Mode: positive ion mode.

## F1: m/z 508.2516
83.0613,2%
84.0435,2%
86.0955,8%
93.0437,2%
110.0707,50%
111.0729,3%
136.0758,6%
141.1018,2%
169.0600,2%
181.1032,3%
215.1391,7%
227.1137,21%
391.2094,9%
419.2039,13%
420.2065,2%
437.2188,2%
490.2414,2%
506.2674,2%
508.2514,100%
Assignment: C22H34N7O7+; most likely C22H33N7O7 as [M+H]+. No structure assigned. Likely class: Polypeptides. Confidence 0.91. Elutes at 1.8 min.
Chance of each structure for C22H33N7O7 [M+H]+: CCC(C)C(NC(=O)CNC(=O)C1CCC(=O)N1)C(=O)NC(Cc1cnc[nH]1)C(=O)NC(C)C(=O)O (in silico): 0.21; something else: 0.79
Annotated peaks: 83.0613 C4H7N2+; 84.0435 C4H6NO+; 86.0955 C5H12N+; 110.0707 C5H8N3+; 136.0758 C8H10NO+; 215.1391 C10H19N2O3+; 391.2094 C18H27N6O4+; 419.2039 C19H27N6O5+ (C3H7NO2 lost); 490.2414 C22H32N7O6+ (H2O lost); 508.2514 precursor

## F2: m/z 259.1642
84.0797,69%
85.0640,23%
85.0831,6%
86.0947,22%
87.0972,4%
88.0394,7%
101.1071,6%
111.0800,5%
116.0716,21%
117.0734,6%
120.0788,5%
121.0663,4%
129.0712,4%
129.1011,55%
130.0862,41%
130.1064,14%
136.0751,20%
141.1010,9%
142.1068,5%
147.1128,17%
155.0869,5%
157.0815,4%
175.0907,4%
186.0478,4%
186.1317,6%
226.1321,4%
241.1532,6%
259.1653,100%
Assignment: The ion is C12H23N2O4+. Likely class: Carboxylic acids and derivatives. Confidence 1.00. Elutes at 1.9 min.
Annotated peaks: 84.0797 C5H10N+; 85.0640 C5H9O+; 86.0947 C5H12N+; 88.0394 C3H6NO2+; 101.1071 C5H13N2+; 111.0800 C7H11O+; 116.0716 C5H10NO2+; 120.0788 C8H10N+; 129.0712 C10H9+; 129.1011 C6H13N2O+; 130.0862 C6H12NO2+; 136.0751 C8H10NO+; 141.1010 C7H13N2O+; 147.1128 C6H15N2O2+; 241.1532 C12H21N2O3+ (H2O lost); 259.1653 precursor

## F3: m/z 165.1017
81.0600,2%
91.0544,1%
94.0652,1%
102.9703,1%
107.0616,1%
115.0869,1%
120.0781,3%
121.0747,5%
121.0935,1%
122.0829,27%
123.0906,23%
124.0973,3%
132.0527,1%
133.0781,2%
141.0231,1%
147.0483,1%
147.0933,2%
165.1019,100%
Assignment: C9H13N2O+; most likely C9H12N2O as [M+H]+. No structure assigned. Confidence 0.98. Elutes at 2.0 min.
Annotated peaks: 91.0544 C7H7+ (C2H6N2O lost); 121.0747 C7H9N2+ (C2H4O lost); 123.0906 C7H11N2+ (C2H2O lost); 165.1019 precursor

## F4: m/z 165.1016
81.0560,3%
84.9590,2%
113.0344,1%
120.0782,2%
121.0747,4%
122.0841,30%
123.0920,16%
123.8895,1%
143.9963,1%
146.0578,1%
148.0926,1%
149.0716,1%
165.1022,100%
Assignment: C9H13N2O+; most likely C9H12N2O as [M+H]+. No structure assigned. Confidence 0.97. Elutes at 2.1 min.
Annotated peaks: 121.0747 C7H9N2+ (C2H4O lost); 123.0920 C7H11N2+ (C2H2O lost); 165.1022 precursor

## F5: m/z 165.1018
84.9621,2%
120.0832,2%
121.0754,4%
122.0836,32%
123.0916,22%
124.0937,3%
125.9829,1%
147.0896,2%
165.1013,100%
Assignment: C9H13N2O+; most likely C9H12N2O as [M+H]+. No structure assigned. Likely class: Diazines. Confidence 0.99. Elutes at 2.1 min.
Annotated peaks: 121.0754 C7H9N2+ (C2H4O lost); 123.0916 C7H11N2+ (C2H2O lost); 147.0896 C9H11N2+ (H2O lost); 165.1013 precursor

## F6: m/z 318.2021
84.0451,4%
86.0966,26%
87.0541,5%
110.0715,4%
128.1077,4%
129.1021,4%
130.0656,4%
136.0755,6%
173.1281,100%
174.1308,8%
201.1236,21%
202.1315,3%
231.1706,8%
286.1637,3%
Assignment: C14H28N3O5+; most likely C14H27N3O5 as [M+H]+. No structure assigned. Likely class: Carboxylic acids and derivatives. Confidence 0.98. Elutes at 2.1 min.
Chance of each structure for C14H27N3O5 [M+H]+: Ser-Leu-Val, CC(C)CC(NC(=O)C(N)CO)C(=O)NC(C(=O)O)C(C)C: 0.19; Ser-Ile-Val, CCC(C)C(NC(=O)C(N)CO)C(=O)NC(C(=O)O)C(C)C: 0.11; something else: 0.70
Annotated peaks: 86.0966 C5H12N+; 87.0541 C3H7N2O+; 129.1021 C6H13N2O+; 136.0755 C8H10NO+; 173.1281 C8H17N2O2+; 201.1236 C9H17N2O3+; 231.1706 C11H23N2O3+ (C3H5NO2 lost)

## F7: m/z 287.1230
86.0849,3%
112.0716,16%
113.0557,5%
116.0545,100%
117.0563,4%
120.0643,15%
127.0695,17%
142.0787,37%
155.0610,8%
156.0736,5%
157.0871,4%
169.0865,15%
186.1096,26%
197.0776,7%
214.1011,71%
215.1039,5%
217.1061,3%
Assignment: Unassigned. Elutes at 2.3 min.

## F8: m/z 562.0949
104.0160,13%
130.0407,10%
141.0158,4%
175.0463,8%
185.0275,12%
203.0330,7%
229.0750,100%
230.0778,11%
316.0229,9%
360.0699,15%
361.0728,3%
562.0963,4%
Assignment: No annotation. Elutes at 2.5 min.

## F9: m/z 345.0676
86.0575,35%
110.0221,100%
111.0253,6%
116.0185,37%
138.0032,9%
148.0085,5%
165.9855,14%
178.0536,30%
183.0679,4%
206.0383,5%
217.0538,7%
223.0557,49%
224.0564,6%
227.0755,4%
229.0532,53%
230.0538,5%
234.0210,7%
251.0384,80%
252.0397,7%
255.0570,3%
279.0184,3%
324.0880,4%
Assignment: No confident match or formula. Elutes at 2.7 min.

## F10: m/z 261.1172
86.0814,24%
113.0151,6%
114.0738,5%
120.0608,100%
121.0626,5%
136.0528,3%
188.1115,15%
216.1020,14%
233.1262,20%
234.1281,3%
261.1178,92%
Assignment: Unassigned. Elutes at 2.8 min.

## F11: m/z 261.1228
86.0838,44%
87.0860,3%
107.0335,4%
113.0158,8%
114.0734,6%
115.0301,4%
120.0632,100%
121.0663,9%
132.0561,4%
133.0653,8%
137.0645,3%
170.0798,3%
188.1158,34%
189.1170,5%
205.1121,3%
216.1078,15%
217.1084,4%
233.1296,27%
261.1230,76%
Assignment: Unassigned. Elutes at 2.9 min.

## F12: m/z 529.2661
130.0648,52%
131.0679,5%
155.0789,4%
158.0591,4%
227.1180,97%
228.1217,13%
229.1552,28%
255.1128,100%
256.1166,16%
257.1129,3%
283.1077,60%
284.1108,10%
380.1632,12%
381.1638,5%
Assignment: The ion is C27H37N4O7+. This ion alone may not settle the call. Confidence 0.93. Elutes at 3.0 min.
Annotated peaks: 130.0648 C9H8N+; 227.1180 C14H15N2O+; 229.1552 C11H21N2O3+; 255.1128 C15H15N2O2+; 283.1077 C16H15N2O3+

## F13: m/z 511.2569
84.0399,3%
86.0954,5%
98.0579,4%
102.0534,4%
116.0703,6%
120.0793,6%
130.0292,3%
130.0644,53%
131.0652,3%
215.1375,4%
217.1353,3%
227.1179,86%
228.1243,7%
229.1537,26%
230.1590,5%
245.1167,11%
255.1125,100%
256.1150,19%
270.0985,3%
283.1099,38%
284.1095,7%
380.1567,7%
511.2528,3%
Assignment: C27H35N4O6+; most likely C27H34N4O6 as [M+H]+. No structure assigned. Confidence 0.93. Elutes at 3.0 min.
Annotated peaks: 86.0954 C5H12N+; 116.0703 C5H10NO2+; 120.0793 C8H10N+; 130.0644 C9H8N+; 215.1375 C10H19N2O3+; 227.1179 C14H15N2O+; 229.1537 C11H21N2O3+; 245.1167 C15H17O3+; 255.1125 C15H15N2O2+; 284.1095 C13H18NO6+; 380.1567 C21H22N3O4+; 511.2528 precursor

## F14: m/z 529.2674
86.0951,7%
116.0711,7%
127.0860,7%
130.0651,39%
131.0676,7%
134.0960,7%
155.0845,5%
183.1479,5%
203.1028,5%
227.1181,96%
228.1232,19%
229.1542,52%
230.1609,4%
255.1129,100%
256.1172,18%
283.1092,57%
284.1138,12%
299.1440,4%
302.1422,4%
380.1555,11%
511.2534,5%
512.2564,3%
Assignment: The ion is C27H37N4O7+. This ion alone may not settle the call. Confidence 0.94. Elutes at 3.0 min.
Annotated peaks: 86.0951 C5H12N+; 116.0711 C5H10NO2+; 127.0860 C6H11N2O+; 130.0651 C9H8N+; 134.0960 C9H12N+; 155.0845 C12H11+; 183.1479 C10H19N2O+; 203.1028 C8H15N2O4+; 227.1181 C14H15N2O+; 229.1542 C11H21N2O3+; 255.1129 C15H15N2O2+; 511.2534 C27H35N4O6+ (H2O lost)

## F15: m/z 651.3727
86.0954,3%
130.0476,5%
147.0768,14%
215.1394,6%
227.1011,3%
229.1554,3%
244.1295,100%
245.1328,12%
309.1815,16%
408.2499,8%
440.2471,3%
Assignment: C31H51N6O9+; most likely C31H50N6O9 as [M+H]+. No structure assigned. Confidence 0.90. Elutes at 3.1 min.
Annotated peaks: 147.0768 C5H11N2O3+; 215.1394 C10H19N2O3+; 244.1295 C10H18N3O4+

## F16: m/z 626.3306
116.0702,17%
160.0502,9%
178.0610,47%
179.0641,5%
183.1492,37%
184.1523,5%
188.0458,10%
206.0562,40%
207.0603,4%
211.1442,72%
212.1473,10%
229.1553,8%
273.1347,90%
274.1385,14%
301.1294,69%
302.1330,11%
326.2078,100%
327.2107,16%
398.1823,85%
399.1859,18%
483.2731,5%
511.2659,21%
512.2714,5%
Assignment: C31H44N7O7+; most likely C31H43N7O7 as [M+H]+. No structure assigned. Confidence 0.96. Elutes at 3.1 min.
Annotated peaks: 116.0702 C5H10NO2+; 160.0502 C8H6N3O+; 178.0610 C8H8N3O2+; 183.1492 C10H19N2O+; 188.0458 C9H6N3O2+; 206.0562 C9H8N3O3+; 211.1442 C11H19N2O2+; 229.1553 C11H21N2O3+; 398.1823 C20H24N5O4+

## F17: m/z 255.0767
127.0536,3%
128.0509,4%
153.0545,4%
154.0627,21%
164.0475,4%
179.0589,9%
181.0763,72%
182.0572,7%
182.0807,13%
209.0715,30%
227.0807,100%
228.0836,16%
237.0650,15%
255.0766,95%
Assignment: Level 3: related to the [M+H]+ ion of 11-Hydroxycanthin-6-one, O=c1cccc2c1c1cc[nH]c3ccc(=O)n2c31, with +H2O (+18.0106 Da). That gives C14H11N2O3+. The formula is firmer than the structure. Elutes at 3.2 min.
Annotated peaks: 127.0536 C10H7+; 179.0589 C12H7N2+ (C2H4O3 lost); 181.0763 C12H9N2+ (C2H2O3 lost); 209.0715 C13H9N2O+ (CH2O2 lost); 227.0807 C13H11N2O2+ (CO lost); 237.0650 C14H9N2O2+ (H2O lost); 255.0766 precursor

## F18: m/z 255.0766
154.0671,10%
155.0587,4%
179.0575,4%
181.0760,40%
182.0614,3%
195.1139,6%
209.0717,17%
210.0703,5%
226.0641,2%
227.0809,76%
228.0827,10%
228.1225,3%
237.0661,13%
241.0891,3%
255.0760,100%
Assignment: C14H11N2O3+; most likely C14H10N2O3 as [M+H]+. No structure assigned. Confidence 0.95. Elutes at 3.2 min.
Chance of each structure for C14H10N2O3 [M+H]+: 9H-Pyrido(3,4-b)indole-3-carboxylic acid, 1-acetyl-, CC(=O)c1nc(C(=O)O)cc2c1[nH]c1ccccc12: 0.15; O=C(O)c1cc2c([nH]c3ccccc32)c(C=CO)n1 (in silico): 0.10; something else: 0.75
Annotated peaks: 155.0587 C10H7N2+; 181.0760 C12H9N2+ (C2H2O3 lost); 182.0614 C12H8NO+ (C2H3NO2 lost); 209.0717 C13H9N2O+ (CH2O2 lost); 227.0809 C13H11N2O2+ (CO lost); 237.0661 C14H9N2O2+ (H2O lost); 255.0760 precursor

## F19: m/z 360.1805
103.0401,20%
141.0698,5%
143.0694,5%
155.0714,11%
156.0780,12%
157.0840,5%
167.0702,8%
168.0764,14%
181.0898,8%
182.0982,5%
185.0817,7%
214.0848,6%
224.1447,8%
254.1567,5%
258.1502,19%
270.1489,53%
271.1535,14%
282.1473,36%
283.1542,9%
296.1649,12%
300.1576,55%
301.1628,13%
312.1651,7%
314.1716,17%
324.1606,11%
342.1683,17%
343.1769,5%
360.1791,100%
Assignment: C20H26NO5+; most likely C20H25NO5 as [M+H]+. No structure assigned. Confidence 0.94. Elutes at 3.2 min.
Annotated peaks: 103.0401 C4H7O3+; 141.0698 C11H9+; 143.0694 C7H11O3+; 155.0714 C8H11O3+; 167.0702 C9H11O3+; 185.0817 C9H13O4+; 214.0848 C13H12NO2+; 224.1447 C16H18N+; 258.1502 C16H20NO2+; 270.1489 C17H20NO2+ (C3H6O3 lost); 282.1473 C18H20NO2+ (C2H6O3 lost); 283.1542 C15H23O5+ (C5H3N lost); 296.1649 C19H22NO2+ (CH2O2 + H2O lost); 300.1576 C18H22NO3+ (C2H4O2 lost); 314.1716 C19H24NO3+ (CH2O2 lost); 324.1606 C20H22NO3+ (2 H2O lost); 342.1683 C20H24NO4+ (H2O lost); 360.1791 precursor

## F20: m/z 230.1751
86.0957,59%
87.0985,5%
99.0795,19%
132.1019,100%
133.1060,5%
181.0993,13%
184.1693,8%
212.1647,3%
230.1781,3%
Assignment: C12H24NO3+; most likely C12H23NO3 as [M+H]+. No structure assigned. Likely class: Carboxylic acids and derivatives. Confidence 0.99. Elutes at 3.2 min.
Annotated peaks: 86.0957 C5H12N+; 99.0795 C6H11O+; 132.1019 C6H14NO2+ (C6H10O lost); 184.1693 C11H22NO+ (CH2O2 lost)

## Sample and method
Organism listed for the study: Escherichia coli
MS platform: maXis 4G
Preparation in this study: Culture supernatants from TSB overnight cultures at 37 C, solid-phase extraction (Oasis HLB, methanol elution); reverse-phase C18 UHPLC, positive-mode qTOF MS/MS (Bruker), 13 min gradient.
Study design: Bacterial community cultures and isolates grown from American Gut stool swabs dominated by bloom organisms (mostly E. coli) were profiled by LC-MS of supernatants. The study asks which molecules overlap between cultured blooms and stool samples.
Material: culture supernatant
Extract: solid-phase extraction, methanol eluate
Medium: tryptic soy broth
Project: AMG Bloom Attack
Repository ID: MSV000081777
